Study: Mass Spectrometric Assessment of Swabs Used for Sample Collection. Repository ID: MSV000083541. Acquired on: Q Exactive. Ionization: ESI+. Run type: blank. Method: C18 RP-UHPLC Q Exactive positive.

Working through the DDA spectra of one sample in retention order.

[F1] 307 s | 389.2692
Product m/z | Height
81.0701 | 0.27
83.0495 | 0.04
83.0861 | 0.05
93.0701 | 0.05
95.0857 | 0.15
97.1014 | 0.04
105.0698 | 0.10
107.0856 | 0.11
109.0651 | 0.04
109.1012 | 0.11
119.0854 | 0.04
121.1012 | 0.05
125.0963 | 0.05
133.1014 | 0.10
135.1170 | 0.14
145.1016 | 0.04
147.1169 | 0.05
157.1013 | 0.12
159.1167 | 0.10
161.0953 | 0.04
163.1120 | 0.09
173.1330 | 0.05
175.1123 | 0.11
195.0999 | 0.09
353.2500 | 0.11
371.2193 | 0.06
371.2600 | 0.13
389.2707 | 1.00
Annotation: Ion C24H37O4+, likely [M+H]+ of C24H36O4; structure open. Likely class: Steroids and steroid derivatives. Estimated probability 0.75.
Possible structures for C24H36O4 [M+H]+ (probability): 0.15 3beta-Hydroxy-7-oxochol-5-en-24-oic Acid, CC(CCC(=O)O)C1CCC2C3C(=O)C=C4CC(O)CCC4(C)C3CCC12C; 0.07 3beta-Hydroxy-11-oxo-5beta-chol-8-en-24-oic Acid, CC(CCC(=O)O)C1CCC2C3=C(C(=O)CC21C)C1(C)CCC(O)CC1CC3; 0.78 something else
Assigned peaks: m/z 389.2707 C24H37O4+ (precursor); m/z 175.1123 C12H15O+; m/z 173.1330 C13H17+; m/z 163.1120 C11H15O+; m/z 161.0953 C11H13O+; m/z 159.1167 C12H15+; m/z 157.1013 C12H13+; m/z 147.1169 C11H15+; m/z 145.1016 C11H13+; m/z 135.1170 C10H15+; m/z 133.1014 C10H13+; m/z 125.0963 C8H13O+; m/z 121.1012 C9H13+; m/z 119.0854 C9H11+; m/z 109.1012 C8H13+; m/z 109.0651 C7H9O+; m/z 107.0856 C8H11+; m/z 105.0698 C8H9+; m/z 97.1014 C7H13+; m/z 95.0857 C7H11+; m/z 93.0701 C7H9+; m/z 83.0861 C6H11+; m/z 83.0495 C5H7O+; m/z 81.0701 C6H9+

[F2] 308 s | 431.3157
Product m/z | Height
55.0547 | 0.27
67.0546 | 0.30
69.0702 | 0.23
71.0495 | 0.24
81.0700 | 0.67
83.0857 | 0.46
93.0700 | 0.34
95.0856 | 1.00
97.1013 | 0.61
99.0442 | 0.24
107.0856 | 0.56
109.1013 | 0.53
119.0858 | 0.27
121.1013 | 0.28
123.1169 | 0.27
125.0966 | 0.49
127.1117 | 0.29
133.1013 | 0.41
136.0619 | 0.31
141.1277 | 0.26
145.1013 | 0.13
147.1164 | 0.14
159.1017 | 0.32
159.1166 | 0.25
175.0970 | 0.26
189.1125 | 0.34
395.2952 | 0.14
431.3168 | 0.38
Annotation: Composition C27H43O4+; not identified further. Estimated probability 0.99.
Assigned peaks: m/z 431.3168 C27H43O4+ (precursor); m/z 395.2952 C27H39O2+; m/z 189.1125 C9H17O4+; m/z 175.0970 C8H15O4+; m/z 159.1166 C12H15+; m/z 159.1017 C8H15O3+; m/z 147.1164 C11H15+; m/z 145.1013 C11H13+; m/z 141.1277 C9H17O+; m/z 133.1013 C10H13+; m/z 127.1117 C8H15O+; m/z 125.0966 C8H13O+; m/z 123.1169 C9H15+; m/z 121.1013 C9H13+; m/z 119.0858 C9H11+; m/z 109.1013 C8H13+; m/z 107.0856 C8H11+; m/z 99.0442 C5H7O2+; m/z 97.1013 C7H13+; m/z 95.0856 C7H11+; m/z 93.0700 C7H9+; m/z 83.0857 C6H11+; m/z 81.0700 C6H9+; m/z 71.0495 C4H7O+; m/z 69.0702 C5H9+; m/z 67.0546 C5H7+; m/z 55.0547 C4H7+

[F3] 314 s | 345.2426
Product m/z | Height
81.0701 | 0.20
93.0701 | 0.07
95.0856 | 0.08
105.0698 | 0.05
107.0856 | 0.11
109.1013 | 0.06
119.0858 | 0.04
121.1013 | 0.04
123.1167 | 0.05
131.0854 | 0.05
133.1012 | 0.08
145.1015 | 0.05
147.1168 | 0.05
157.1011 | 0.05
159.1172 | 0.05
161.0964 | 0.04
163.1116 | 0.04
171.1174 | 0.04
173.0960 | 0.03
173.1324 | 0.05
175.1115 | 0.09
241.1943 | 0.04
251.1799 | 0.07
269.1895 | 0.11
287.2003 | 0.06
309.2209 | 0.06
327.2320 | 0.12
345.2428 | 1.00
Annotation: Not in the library, but it fragments like Dehydroepiandrosterone (CC12CCC3C(CC=C4CC(O)CCC43C)C1CCC2=O) offset by +56.0262 = +C3H4O. Likely C22H32O3, observed as [M+H]+. The link is tentative.
Assigned peaks: m/z 345.2428 C22H33O3+ (precursor); m/z 327.2320 C22H31O2+; m/z 309.2209 C22H29O+; m/z 287.2003 C19H27O2+; m/z 269.1895 C19H25O+; m/z 175.1115 C12H15O+; m/z 173.1324 C13H17+; m/z 173.0960 C12H13O+; m/z 171.1174 C13H15+; m/z 163.1116 C11H15O+; m/z 161.0964 C11H13O+; m/z 159.1172 C12H15+; m/z 157.1011 C12H13+; m/z 147.1168 C11H15+; m/z 145.1015 C11H13+; m/z 133.1012 C10H13+; m/z 131.0854 C10H11+; m/z 121.1013 C9H13+; m/z 119.0858 C9H11+; m/z 109.1013 C8H13+; m/z 107.0856 C8H11+; m/z 105.0698 C8H9+; m/z 95.0856 C7H11+; m/z 93.0701 C7H9+; m/z 81.0701 C6H9+

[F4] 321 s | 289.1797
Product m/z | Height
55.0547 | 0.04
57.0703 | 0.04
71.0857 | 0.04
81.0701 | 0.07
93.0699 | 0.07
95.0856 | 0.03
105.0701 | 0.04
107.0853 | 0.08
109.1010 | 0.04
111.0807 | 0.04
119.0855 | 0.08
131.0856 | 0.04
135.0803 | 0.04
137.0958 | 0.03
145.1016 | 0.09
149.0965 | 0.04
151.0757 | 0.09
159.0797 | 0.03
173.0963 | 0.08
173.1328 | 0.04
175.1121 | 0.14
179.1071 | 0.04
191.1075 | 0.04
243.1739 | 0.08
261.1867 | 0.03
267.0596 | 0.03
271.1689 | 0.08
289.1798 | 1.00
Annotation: Composition C18H25O3+; not identified further. Estimated probability 0.99.
Assigned peaks: m/z 289.1798 C18H25O3+ (precursor); m/z 271.1689 C18H23O2+; m/z 243.1739 C17H23O+; m/z 191.1075 C12H15O2+; m/z 179.1071 C11H15O2+; m/z 175.1121 C12H15O+; m/z 173.1328 C13H17+; m/z 173.0963 C12H13O+; m/z 159.0797 C11H11O+; m/z 151.0757 C9H11O2+; m/z 149.0965 C10H13O+; m/z 145.1016 C11H13+; m/z 137.0958 C9H13O+; m/z 135.0803 C9H11O+; m/z 131.0856 C10H11+; m/z 119.0855 C9H11+; m/z 111.0807 C7H11O+; m/z 109.1010 C8H13+; m/z 107.0853 C8H11+; m/z 105.0701 C8H9+; m/z 95.0856 C7H11+; m/z 93.0699 C7H9+; m/z 81.0701 C6H9+; m/z 71.0857 C5H11+; m/z 57.0703 C4H9+; m/z 55.0547 C4H7+

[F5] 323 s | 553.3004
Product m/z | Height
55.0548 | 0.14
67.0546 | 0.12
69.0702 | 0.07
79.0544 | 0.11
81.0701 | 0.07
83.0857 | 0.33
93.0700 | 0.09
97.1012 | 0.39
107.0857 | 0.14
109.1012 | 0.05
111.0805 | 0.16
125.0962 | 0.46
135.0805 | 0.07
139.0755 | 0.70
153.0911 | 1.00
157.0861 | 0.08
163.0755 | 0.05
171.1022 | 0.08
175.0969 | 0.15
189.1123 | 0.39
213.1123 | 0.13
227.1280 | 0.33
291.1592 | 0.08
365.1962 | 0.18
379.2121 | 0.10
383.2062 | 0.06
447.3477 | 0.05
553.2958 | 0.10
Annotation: Tentative composition C29H45O10+. Another ion of the same compound would help confirm this. Estimated probability 0.76.
Assigned peaks: m/z 553.2958 C29H45O10+ (precursor); m/z 383.2062 C20H31O7+; m/z 379.2121 C21H31O6+; m/z 365.1962 C20H29O6+; m/z 291.1592 C17H23O4+; m/z 227.1280 C12H19O4+; m/z 213.1123 C11H17O4+; m/z 189.1123 C9H17O4+; m/z 175.0969 C8H15O4+; m/z 171.1022 C9H15O3+; m/z 163.0755 C10H11O2+; m/z 157.0861 C8H13O3+; m/z 153.0911 C9H13O2+; m/z 139.0755 C8H11O2+; m/z 135.0805 C9H11O+; m/z 125.0962 C8H13O+; m/z 111.0805 C7H11O+; m/z 109.1012 C8H13+; m/z 107.0857 C8H11+; m/z 97.1012 C7H13+; m/z 93.0700 C7H9+; m/z 83.0857 C6H11+; m/z 81.0701 C6H9+; m/z 79.0544 C6H7+; m/z 69.0702 C5H9+; m/z 67.0546 C5H7+; m/z 55.0548 C4H7+
